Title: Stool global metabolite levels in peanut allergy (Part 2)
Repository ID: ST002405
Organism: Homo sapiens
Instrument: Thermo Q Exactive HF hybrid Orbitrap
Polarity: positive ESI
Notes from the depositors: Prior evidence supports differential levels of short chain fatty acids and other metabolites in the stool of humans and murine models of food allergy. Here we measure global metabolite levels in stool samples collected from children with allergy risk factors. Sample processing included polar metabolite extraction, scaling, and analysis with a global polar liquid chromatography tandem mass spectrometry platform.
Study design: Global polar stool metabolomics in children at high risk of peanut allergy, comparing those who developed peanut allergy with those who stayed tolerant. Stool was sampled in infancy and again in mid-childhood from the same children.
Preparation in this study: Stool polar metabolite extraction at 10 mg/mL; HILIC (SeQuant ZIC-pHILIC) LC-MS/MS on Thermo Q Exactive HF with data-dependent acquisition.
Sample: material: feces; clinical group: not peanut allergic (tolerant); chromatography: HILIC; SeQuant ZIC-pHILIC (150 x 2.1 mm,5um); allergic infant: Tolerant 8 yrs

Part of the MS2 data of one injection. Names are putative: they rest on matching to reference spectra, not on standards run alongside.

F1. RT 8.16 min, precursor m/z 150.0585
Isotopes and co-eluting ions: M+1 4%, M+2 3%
56.0504	74	C3H6N+ (C2H6O2S lost)
61.0115	53	C2H5S+ (C3H7NO2 lost)
74.0245	6	C2H4NO2+ (C3H8S lost)
74.0608	5	C3H8NO+ (C2H4OS lost)
87.0268	9	C4H7S+ (CH5NO2 lost)
102.0555	22	C4H8NO2+ (CH4S lost)
104.0534	100	C4H10NS+ (CH2O2 lost)
133.0320	67	C5H9O2S+ (NH3 lost)
150.0585	21	C5H12NO2S+ precursor
Call: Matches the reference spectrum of Methionine. Formula C5H11NO2S, ion [M+H]+, structure C(CC(N)C(=O)O)SC. (Carboxylic acids and derivatives)

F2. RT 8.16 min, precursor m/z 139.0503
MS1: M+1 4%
66.0347	5	C4H4N+ (C2H3NO2 lost)
68.0503	3	C4H6N+ (C2HNO2 lost)
92.1110	2
93.0454	36	C5H5N2+ (CH2O2 lost)
95.0610	14	C5H7N2+ (CO2 lost)
121.0400	58	C6H5N2O+ (H2O lost)
139.0504	100	C6H7N2O2+ precursor
Call: [M+H]+ of Urocanic acid (C6H6N2O2); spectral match. O=C(O)C=Cc1cnc[nH]1. Class: Azoles.

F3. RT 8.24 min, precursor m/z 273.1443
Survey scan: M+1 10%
57.0583	1
70.0659	1	C4H8N+
110.0602	1	C6H8NO+ (C6H13NO4 lost)
122.0599	1	C7H8NO+ (C5H13NO4 lost)
137.0710	1	C7H9N2O+ (C5H12O4 lost)
138.0550	1	C7H8NO2+ (C5H13NO3 lost)
151.0868	1	C8H11N2O+ (C4H10O4 lost)
152.0708	1	C8H10NO2+ (C4H11NO3 lost)
163.0871	2	C9H11N2O+ (C3H10O4 lost)
165.1024	2	C9H13N2O+ (C3H8O4 lost)
199.1078	2	C9H15N2O3+ (C3H6O2 lost)
214.1314	8
258.1214	8	C11H18N2O5+•
273.1448	100	C12H21N2O5+ precursor
Call: Likely formula C12H20N2O5 ([M+H]+, ion C12H21N2O5+). Class: Carboxylic acids and derivatives.
Chance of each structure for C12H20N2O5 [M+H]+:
CCNC1=C(OC)C(=NCC(=O)O)CC(O)(CO)C1: 0.45
something else: 0.55

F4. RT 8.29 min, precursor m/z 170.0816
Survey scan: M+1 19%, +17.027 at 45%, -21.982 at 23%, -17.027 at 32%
80.0503	3	C5H6N+ (C3H6O3 lost)
108.0449	34	C6H6NO+ (C2H6O2 lost)
115.0546	3
126.0553	11	C6H8NO2+ (C2H4O lost)
152.0701	4	C8H10NO2+ (H2O lost)
153.0742	3
170.0813	100	C8H12NO3+ precursor
Call: Likely formula C8H11NO3 ([M+H]+, ion C8H12NO3+).

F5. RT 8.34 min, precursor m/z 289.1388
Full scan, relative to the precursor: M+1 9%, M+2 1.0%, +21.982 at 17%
84.0814	2	C5H10N+
121.0765	2	C7H9N2+ (C5H12O6 lost)
132.0686	2	C8H8N2+•
133.0763	6	C8H9N2+ (C4H12O6 lost)
134.0840	2	C8H10N2+•
145.0761	3	C9H9N2+ (C3H12O6 lost)
147.0918	4	C9H11N2+ (C3H10O6 lost)
159.0920	2	C10H11N2+ (C2H10O6 lost)
175.0871	3	C10H11N2O+ (C2H10O5 lost)
217.0974	5	C12H13N2O2+ (H8O4 lost)
235.1080	4	C12H15N2O3+ (3 H2O lost)
253.1185	4	C12H17N2O4+ (2 H2O lost)
271.1291	11	C12H19N2O5+ (H2O lost)
289.1398	100	C12H21N2O6+ precursor
Call: Likely formula C12H20N2O6 ([M+H]+, ion C12H21N2O6+). Class: Diazines.
Chance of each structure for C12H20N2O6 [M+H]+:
4-[6-(2,3,4-trihydroxybutyl)pyrazin-2-yl]butane-1,2,3-triol, OCC(O)C(O)Cc1cncc(CC(O)C(O)CO)n1: 0.15
4-[5-(2,3,4-trihydroxybutyl)pyrazin-2-yl]butane-1,2,3-triol, OCC(O)C(O)Cc1cnc(CC(O)C(O)CO)cn1 (in silico): 0.08
OCC(O)CC(O)c1cnc(CC(O)C(O)CO)cn1: 0.05
1-[5-(3,4-dihydroxybutyl)pyrazin-2-yl]butane-1,2,3,4-tetrol, OCC(O)CCc1cnc(C(O)C(O)C(O)CO)cn1: 0.04
something else: 0.68

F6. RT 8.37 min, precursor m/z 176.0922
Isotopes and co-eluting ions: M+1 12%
55.0551	6	C4H7+ (C3H7NO4 lost)
56.0504	5	C3H6N+ (C4H8O4 lost)
84.0815	29	C5H10N+ (C2H4O4 lost)
116.1070	5
130.0865	100	C6H12NO2+ (CH2O2 lost)
176.0921	8	C7H14NO4+ precursor
Call: Likely formula C7H13NO4 ([M+H]+, ion C7H14NO4+). Class: Carboxylic acids and derivatives.
Chance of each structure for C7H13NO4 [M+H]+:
2-(dimethylamino)pentanedioic acid, CN(C)C(CCC(=O)O)C(=O)O: 0.19
2-(ethylamino)pentanedioic acid, CCNC(CCC(=O)O)C(=O)O: 0.03
something else: 0.78

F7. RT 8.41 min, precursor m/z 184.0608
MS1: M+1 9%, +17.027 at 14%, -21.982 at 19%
110.0721	6
112.0397	50	C5H6NO2+ (C3H4O2 lost)
138.0550	4	C7H8NO2+ (CH2O2 lost)
140.0343	79	C6H6NO3+ (C2H4O lost)
156.0770	6
166.0497	7	C8H8NO3+ (H2O lost)
184.0604	100	C8H10NO4+ precursor
Call: Likely formula C8H9NO4 ([M+H]+, ion C8H10NO4+). Class: Pyridines and derivatives.
Chance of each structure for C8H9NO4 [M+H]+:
O=C(OCCO)c1cccnc1O (in silico): 0.12
O=C(OCCO)c1ncccc1O (in silico): 0.04
something else: 0.84

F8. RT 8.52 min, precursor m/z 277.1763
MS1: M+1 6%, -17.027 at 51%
69.0707	5	C5H9+
81.0342	4	C5H5O+ (C7H20N2O4 lost)
84.0815	5	C5H10N+ (C7H15NO5 lost)
86.0971	10	C5H12N+ (C7H13NO5 lost)
128.1072	5	C7H14NO+ (C5H11NO4 lost)
145.1336	6	C7H17N2O+ (C5H8O4 lost)
164.1072	9	C10H14NO+ (C2H11NO4 lost)
223.1442	100	C12H19N2O2+ (3 H2O lost)
241.1547	6	C12H21N2O3+ (2 H2O lost)
259.1650	5	C12H23N2O4+ (H2O lost)
277.1757	31	C12H25N2O5+ precursor
Call: Likely formula C12H24N2O5 ([M+H]+, ion C12H25N2O5+). Class: Organooxygen compounds.
Chance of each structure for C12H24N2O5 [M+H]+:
CC(=O)NCCCCCNCC(=O)C(O)C(O)CO (in silico): 0.15
CC(=O)NCCCCCNCC1(O)OCC(O)C1O (in silico): 0.05
something else: 0.80

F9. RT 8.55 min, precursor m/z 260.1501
91.0549	29	C7H7+ (C5H15NO5 lost)
105.0705	5	C8H9+ (C4H13NO5 lost)
119.0858	35	C9H11+ (C3H11NO5 lost)
133.1011	5	C10H13+ (C2H9NO5 lost)
137.0966	12	C9H13O+ (C3H9NO4 lost)
161.0963	8	C11H13O+ (CH9NO4 lost)
165.0910	29	C10H13O2+ (C2H9NO3 lost)
179.1069	76	C11H15O2+ (CH7NO3 lost)
189.0907	10	C12H13O2+ (H9NO3 lost)
207.1017	30	C12H15O3+ (2 H2O + NH3 lost)
225.1122	100	C12H17O4+ (H2O + NH3 lost)
242.1016	5
243.1229	29	C12H19O5+ (NH3 lost)
Call: Likely formula C12H18O5 ([M+NH4]+, ion C12H22NO5+).

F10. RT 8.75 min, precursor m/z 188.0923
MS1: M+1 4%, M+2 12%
60.0817	11	C3H10N+ (C5H4O4 lost)
70.0659	16	C4H8N+ (C4H6O4 lost)
82.0656	17	C5H8N+ (C3H6O4 lost)
99.0446	15	C5H7O2+ (C3H7NO2 lost)
100.0760	21	C5H10NO+ (C3H4O3 lost)
118.0653	20
128.0709	75	C6H10NO2+ (C2H4O2 lost)
142.0864	47	C7H12NO2+ (CH2O2 lost)
144.0811	10
144.1383	29
146.0601	50
152.0708	27	C8H10NO2+ (2 H2O lost)
170.0816	18	C8H12NO3+ (H2O lost)
188.0918	100	C8H14NO4+ precursor
Call: Composition C8H14NO4+; not identified further. This ion alone may not settle the call.

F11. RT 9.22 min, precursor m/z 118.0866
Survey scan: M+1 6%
55.0551	16	C4H7+ (CH5NO2 lost)
72.0816	100	C4H10N+ (CH2O2 lost)
Call: Composition C5H12NO2+; not identified further. Class: Carboxylic acids and derivatives.

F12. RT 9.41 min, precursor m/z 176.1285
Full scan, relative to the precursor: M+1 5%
57.0709	3	C4H9+ (C4H9NO3 lost)
67.0551	7	C5H7+ (C3H11NO3 lost)
71.0499	1	C4H7O+ (C4H11NO2 lost)
85.0655	9	C5H9O+ (C3H9NO2 lost)
130.1229	26	C7H16NO+ (CH2O2 lost)
158.0812	2
176.1284	100	C8H18NO3+ precursor
Call: Composition C8H18NO3+; not identified further.

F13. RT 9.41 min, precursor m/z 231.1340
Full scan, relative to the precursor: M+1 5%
70.0659	54	C4H8N+ (C6H11NO4 lost)
116.0710	100	C5H10NO2+ (C5H9NO2 lost)
Call: Composition C10H19N2O4+; not identified further. Class: Carboxylic acids and derivatives.

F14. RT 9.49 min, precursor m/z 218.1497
58.0661	11	C3H8N+ (C6H12N2O3 lost)
59.0740	6
60.0817	13	C3H10N+ (C6H10N2O3 lost)
70.0659	14	C4H8N+ (C5H12N2O3 lost)
72.0817	5
98.0607	16
114.0553	5	C5H8NO2+ (C4H12N2O lost)
116.0713	4	C5H10NO2+ (C4H10N2O lost)
154.1228	7
159.0767	6	C6H11N2O3+ (C3H9N lost)
172.0973	7
172.1333	14
201.1236	100	C9H17N2O3+ (NH3 lost)
218.1508	47	C9H20N3O3+ precursor
Call: Tentative: 1-carboxy-1-(trimethyl-l4-azaneyl)-4-ureidobutan-1-ylium (C9H20N3O3, [M]+), C[N+](C)(C)C(CCCNC(N)=O)C(=O)O, or a close isomer.

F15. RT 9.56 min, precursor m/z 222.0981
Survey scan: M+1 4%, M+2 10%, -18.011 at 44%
56.0505	6	C3H6N+ (C5H10O6 lost)
58.0661	4	C3H8N+ (C5H8O6 lost)
87.0322	10
90.0558	5	C3H8NO2+ (C5H8O4 lost)
126.0552	5	C6H8NO2+ (C2H8O4 lost)
131.0580	4
138.0551	11	C7H8NO2+ (CH8O4 lost)
140.0705	8	C7H10NO2+ (CH6O4 lost)
144.0655	7	C6H10NO3+ (C2H6O3 lost)
158.0811	22	C7H12NO3+ (CH2O2 + H2O lost)
168.0657	6	C8H10NO3+ (3 H2O lost)
176.0918	11	C7H14NO4+ (CH2O2 lost)
186.0762	64	C8H12NO4+ (2 H2O lost)
204.0869	100	C8H14NO5+ (H2O lost)
Call: Likely formula C8H15NO6 ([M+H]+, ion C8H16NO6+).

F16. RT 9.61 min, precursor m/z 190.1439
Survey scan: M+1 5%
57.0709	2	C4H9+ (C5H11NO3 lost)
60.0817	7	C3H10N+ (C6H10O3 lost)
67.0552	3	C5H7+ (C4H13NO3 lost)
71.0500	1	C4H7O+ (C5H13NO2 lost)
85.0656	6	C5H9O+ (C4H11NO2 lost)
144.1386	4	C8H18NO+ (CH2O2 lost)
190.1441	100	C9H20NO3+ precursor
Call: Likely formula C9H19NO3 ([M+H]+, ion C9H20NO3+).
Chance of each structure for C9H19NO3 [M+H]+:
2-hydroxy-6-(trimethylazaniumyl)hexanoate, C[N+](C)(C)CCCCC(O)C(=O)[O-]: 0.23
something else: 0.77

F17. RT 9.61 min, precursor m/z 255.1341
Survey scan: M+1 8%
56.0504	1	C3H6N+ (C9H13NO4 lost)
67.0551	2	C5H7+ (C7H12N2O4 lost)
84.0815	6	C5H10N+ (C7H9NO4 lost)
86.0971	1	C5H12N+ (C7H7NO4 lost)
126.0553	17	C6H8NO2+ (C6H11NO2 lost)
138.0554	1	C7H8NO2+ (C5H11NO2 lost)
152.0708	1	C8H10NO2+ (C4H9NO2 lost)
164.0707	5	C9H10NO2+ (C3H9NO2 lost)
192.1022	8	C11H14NO2+ (CH5NO2 lost)
210.1127	23	C11H16NO3+ (CH3NO lost)
255.1340	100	C12H19N2O4+ precursor
Call: Likely formula C12H18N2O4 ([M+H]+, ion C12H19N2O4+). Class: Carboxylic acids and derivatives.
Chance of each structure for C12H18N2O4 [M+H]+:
Pyridosine, Cc1cc(=O)c(O)cn1CCCCC(N)C(=O)O: 0.30
Cc1c(O)c(=O)ccn1CCCCC(N)C(=O)O: 0.12
Furosine, NC(CCCCNCC(=O)c1ccco1)C(=O)O: 0.03
something else: 0.55

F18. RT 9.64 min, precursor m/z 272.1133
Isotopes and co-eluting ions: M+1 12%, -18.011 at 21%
87.0447	11	C4H7O2+ (C8H11NO4 lost)
108.0448	3	C6H6NO+ (C6H12O5 lost)
109.0528	3	C6H7NO+•
110.0605	2	C6H8NO+ (C6H10O5 lost)
122.0604	9	C7H8NO+ (C5H10O5 lost)
138.0552	3	C7H8NO2+ (C5H10O4 lost)
150.0554	2	C8H8NO2+ (C4H10O4 lost)
168.0655	5	C8H10NO3+ (C4H8O3 lost)
186.0762	2	C8H12NO4+ (C4H6O2 lost)
208.0971	3	C11H14NO3+ (CH2O2 + H2O lost)
224.0922	9	C11H14NO4+ (CH4O2 lost)
236.0924	2	C12H14NO4+ (2 H2O lost)
254.1024	10	C12H16NO5+ (H2O lost)
272.1129	100	C12H18NO6+ precursor
Call: Ion formula probably C12H18NO6+.

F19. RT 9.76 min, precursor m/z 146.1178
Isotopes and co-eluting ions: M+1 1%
60.0817	28	C3H10N+ (C4H6O2 lost)
82.0659	9	C5H8N+ (C2H8O2 lost)
87.0448	49	C4H7O2+ (C3H9N lost)
100.0763	38	C5H10NO+ (C2H6O lost)
146.1177	100	C7H16NO2+ precursor
Call: Composition C7H16NO2+; not identified further.
Chance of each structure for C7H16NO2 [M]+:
Acetylcholine, CC(=O)OCC[N+](C)(C)C: 0.42
Deoxycarnitine, C[N+](C)(C)CCCC(=O)O: 0.13
something else: 0.45

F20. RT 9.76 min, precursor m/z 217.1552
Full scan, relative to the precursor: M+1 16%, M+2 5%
56.0504	4	C3H6N+ (C7H15NO3 lost)
84.0815	100	C5H10N+ (C5H11NO3 lost)
129.1025	5
130.0864	72	C6H12NO2+ (C4H9NO lost)
154.1230	5	C9H16NO+ (CH5NO2 lost)
217.1550	77	C10H21N2O3+ precursor
Call: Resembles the [M+H]+ spectrum of N-Methyllysine (CNCCCCC(N)C(=O)O, m/z 161.1285); the precursor differs by +C3H4O. 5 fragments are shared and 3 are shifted. So [M+H]+ of C10H20N2O3.

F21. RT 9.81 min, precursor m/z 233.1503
55.0551	14	C4H7+ (C6H14N2O4 lost)
56.0503	10	C3H6N+ (C7H15NO4 lost)
70.0660	7	C4H8N+ (C6H13NO4 lost)
71.0501	7	C4H7O+ (C6H14N2O3 lost)
82.0659	42	C5H8N+ (C5H13NO4 lost)
100.0762	19	C5H10NO+ (C5H11NO3 lost)
128.0709	81	C6H10NO2+ (C4H11NO2 lost)
145.0974	100	C6H13N2O2+ (C4H8O2 lost)
163.1076	17	C6H15N2O3+ (C4H6O lost)
169.1336	8	C9H17N2O+ (CH2O2 + H2O lost)
197.1280	11	C10H17N2O2+ (2 H2O lost)
198.1127	18	C10H16NO3+ (H2O + NH3 lost)
215.1393	80	C10H19N2O3+ (H2O lost)
233.1501	40	C10H21N2O4+ precursor
Call: Composition C10H21N2O4+; not identified further. Class: Carboxylic acids and derivatives.

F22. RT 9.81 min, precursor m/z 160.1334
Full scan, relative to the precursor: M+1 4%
55.0551	15	C4H7+ (C4H11NO2 lost)
59.0501	4	C3H7O+ (C5H11NO lost)
60.0817	16	C3H10N+ (C5H8O2 lost)
68.0503	2	C4H6N+ (C4H12O2 lost)
83.0498	4	C5H7O+ (C3H11NO lost)
96.0814	7	C6H10N+ (C2H8O2 lost)
101.0603	18	C5H9O2+ (C3H9N lost)
114.0553	5
114.0917	2	C6H12NO+ (C2H6O lost)
142.0864	4
160.1334	100	C8H18NO2+ precursor
Call: Composition C8H18NO2+; not identified further.

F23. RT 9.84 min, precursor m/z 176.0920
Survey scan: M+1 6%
69.0344	11	C4H5O+ (C3H9NO3 lost)
84.0814	10	C5H10N+ (C2H4O4 lost)
85.0656	6
87.0447	59	C4H7O2+ (C3H7NO2 lost)
90.0555	15	C3H8NO2+ (C4H6O2 lost)
112.0761	100	C6H10NO+ (CH2O2 + H2O lost)
130.0865	43	C6H12NO2+ (CH2O2 lost)
130.1227	11
140.0710	5	C7H10NO2+ (2 H2O lost)
158.0815	15	C7H12NO3+ (H2O lost)
176.0920	81	C7H14NO4+ precursor
Call: Level 2: C7H13NO4 | [M+H]+ | CC(NCCCC(=O)O)C(=O)O Isomers are not excluded.

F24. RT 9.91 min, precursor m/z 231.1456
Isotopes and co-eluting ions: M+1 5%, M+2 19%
70.0659	34	C4H8N+ (C5H11N3O3 lost)
71.0499	4	C4H7O+ (C5H12N4O2 lost)
84.0815	19	C5H10N+ (C4H9N3O3 lost)
112.0874	5	C5H10N3+ (C4H9NO3 lost)
115.0869	5	C5H11N2O+ (C4H8N2O2 lost)
116.0708	5	C5H10NO2+ (C4H9N3O lost)
158.0924	6	C6H12N3O2+ (C3H7NO lost)
167.1178	5
171.1129	8	C8H15N2O2+ (CH4N2O lost)
172.0969	16	C8H14NO3+ (CH5N3 lost)
175.1189	7	C6H15N4O2+ (C3H4O lost)
185.1284	17
214.1186	14	C9H16N3O3+ (NH3 lost)
231.1461	100	C9H19N4O3+ precursor
Call: Likely formula C9H18N4O3 ([M+H]+, ion C9H19N4O3+). Class: Carboxylic acids and derivatives.

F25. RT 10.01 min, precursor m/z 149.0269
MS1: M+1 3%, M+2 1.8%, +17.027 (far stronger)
57.0343	8	C3H5O+ (C2H4O2S lost)
61.0115	7	C2H5S+ (C3H4O3 lost)
62.9907	7	CH3OS+ (C4H6O2 lost)
65.0064	19	CH5OS+ (C4H4O2 lost)
68.0266	1
74.0065	2
75.0100	1
75.0269	2	C3H7S+ (C2H2O3 lost)
85.0290	3	C4H5O2+ (CH4OS lost)
86.0368	2
121.0149	2
121.0321	10	C4H9O2S+ (CO lost)
149.0268	100	C5H9O3S+ precursor
Call: Composition C5H9O3S+; not identified further.

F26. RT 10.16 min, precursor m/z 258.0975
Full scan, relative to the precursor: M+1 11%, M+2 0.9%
96.0450	32	C5H6NO+ (C6H10O5 lost)
168.0657	2	C8H10NO3+ (C3H6O3 lost)
258.0976	100	C11H16NO6+ precursor
Call: Ion formula probably C11H16NO6+. This ion alone may not settle the call.

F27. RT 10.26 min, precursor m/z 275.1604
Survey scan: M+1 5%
55.0551	5	C4H7+
56.0504	4	C3H6N+
84.0815	100	C5H10N+ (C7H13NO5 lost)
129.1025	7	C6H13N2O+ (C6H10O4 lost)
130.0865	30	C6H12NO2+ (C6H11NO3 lost)
212.1283	31	C11H18NO3+ (CH5NO2 lost)
229.1546	4	C11H21N2O3+ (CH2O2 lost)
239.1392	15	C12H19N2O3+ (2 H2O lost)
257.1497	5	C12H21N2O4+ (H2O lost)
275.1602	95	C12H23N2O5+ precursor
Call: Likely formula C12H22N2O5 ([M+H]+, ion C12H23N2O5+).

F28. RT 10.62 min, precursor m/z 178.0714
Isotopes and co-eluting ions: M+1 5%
58.0660	9	C3H8N+ (C3H4O5 lost)
72.0452	17	C3H6NO+ (C3H6O4 lost)
86.0608	19	C4H8NO+ (C2H4O4 lost)
88.0400	4	C3H6NO2+ (C3H6O3 lost)
114.0552	14	C5H8NO2+ (CH2O2 + H2O lost)
118.0502	48	C4H8NO3+ (C2H4O2 lost)
132.0657	100	C5H10NO3+ (CH2O2 lost)
178.0715	44	C6H12NO5+ precursor
Call: Likely formula C6H11NO5 ([M+H]+, ion C6H12NO5+).
Chance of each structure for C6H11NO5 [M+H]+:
2-(carboxymethylamino)-3-hydroxybutanoic acid, CC(O)C(NCC(=O)O)C(=O)O: 0.35
CNC(CC(O)C(=O)O)C(=O)O (in silico): 0.06
something else: 0.59

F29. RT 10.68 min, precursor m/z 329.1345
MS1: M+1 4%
135.0555	7	C7H7N2O+ (C7H14O6 lost)
149.0712	9	C8H9N2O+ (C6H12O6 lost)
161.0710	16	C9H9N2O+ (C5H12O6 lost)
165.0661	7	C8H9N2O2+ (C6H12O5 lost)
176.0942	5
226.0953	5
233.0919	8	C12H13N2O3+ (C2H8O4 lost)
235.1077	6	C12H15N2O3+ (C2H6O4 lost)
253.1184	8	C12H17N2O4+ (C2H4O3 lost)
265.1182	5	C13H17N2O4+ (CH2O2 + H2O lost)
279.0977	100	C13H15N2O5+ (CH6O2 lost)
283.1289	6	C13H19N2O5+ (CH2O2 lost)
299.1242	10	C13H19N2O6+ (CH2O lost)
329.1344	98	C14H21N2O7+ precursor
Call: Likely formula C14H20N2O7 ([M+H]+, ion C14H21N2O7+).
Chance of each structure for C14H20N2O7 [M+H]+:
CC=C(NC1=C(OC)C(=NCC(=O)O)CC(O)(CO)C1)C(=O)O: 0.21
COC1=C(NC(C(=O)O)C(C)O)C=C(CO)CC1=NCC(=O)O (in silico): 0.07
something else: 0.72

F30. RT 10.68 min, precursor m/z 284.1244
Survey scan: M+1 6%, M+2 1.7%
55.0551	7
83.0498	4
83.0610	14	C4H7N2+
93.0454	10	C5H5N2+ (C7H13NO5 lost)
95.0608	5	C5H7N2+ (C7H11NO5 lost)
110.0717	97	C5H8N3+ (C7H10O5 lost)
156.0769	50	C6H10N3O2+ (C6H8O3 lost)
238.1186	26	C11H16N3O3+ (CH2O2 lost)
266.1140	11	C12H16N3O4+ (H2O lost)
284.1241	100	C12H18N3O5+ precursor
Call: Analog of C4:0 N-Acyl Histidine (CCCC(=O)NC(Cc1c[nH]cn1)C(=O)O); mass difference +58.0055, +C2H2O2. 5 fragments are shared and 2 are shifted. That gives C12H17N3O5 ([M+H]+).

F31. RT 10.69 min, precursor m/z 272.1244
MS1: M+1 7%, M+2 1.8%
68.0504	2	C4H6N+
69.0342	3	C4H5O+
81.0455	2	C4H5N2+ (C7H13NO5 lost)
82.0533	2
83.0611	12	C4H7N2+ (C7H11NO5 lost)
93.0454	7	C5H5N2+ (C6H13NO5 lost)
95.0609	6	C5H7N2+ (C6H11NO5 lost)
110.0717	15	C5H8N3+ (C6H10O5 lost)
208.1090	2	C10H14N3O2+ (CH2O2 + H2O lost)
211.1078	3	C10H15N2O3+ (CH3NO2 lost)
226.1188	23	C10H16N3O3+ (CH2O2 lost)
228.1351	2	C10H18N3O3+ (CO2 lost)
254.1110	2
272.1243	100	C11H18N3O5+ precursor
Call: Composition C11H18N3O5+; not identified further. Class: Carboxylic acids and derivatives.

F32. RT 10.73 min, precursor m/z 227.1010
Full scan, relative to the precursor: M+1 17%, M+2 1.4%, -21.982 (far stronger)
66.9541	1
70.0660	2	C4H8N+ (C4H8NNaO4 lost)
77.9508	1
79.0316	1
79.0391	2	C2H7O3+ (C6H9N2NaO lost)
79.0911	2
81.0343	7	C5H5O+ (C3H11N2NaO3 lost)
84.0450	2	C4H6NO+ (C4H10NNaO3 lost)
84.0815	2	C5H10N+ (C3H6NNaO4 lost)
95.0874	2
159.0799	2
209.0903	17	C8H14N2NaO3+ (H2O lost)
210.0738	21	C8H13NNaO4+ (NH3 lost)
227.1004	100	C8H16N2NaO4+ precursor
Call: Likely formula C8H16N2O4 ([M+Na]+, ion C8H16N2NaO4+). This ion alone may not settle the call.

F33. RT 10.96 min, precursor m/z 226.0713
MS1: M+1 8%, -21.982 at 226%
87.0448	26	C4H7O2+ (C6H5NO3 lost)
112.0398	25	C5H6NO2+ (C5H6O3 lost)
140.0343	100	C6H6NO3+ (C4H6O2 lost)
226.0703	16	C10H12NO5+ precursor
Call: Likely formula C10H11NO5 ([M+H]+, ion C10H12NO5+). Class: Pyridines and derivatives.
Chance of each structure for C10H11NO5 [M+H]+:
O=C(O)CCCOC(=O)c1cccnc1O (in silico): 0.14
something else: 0.86
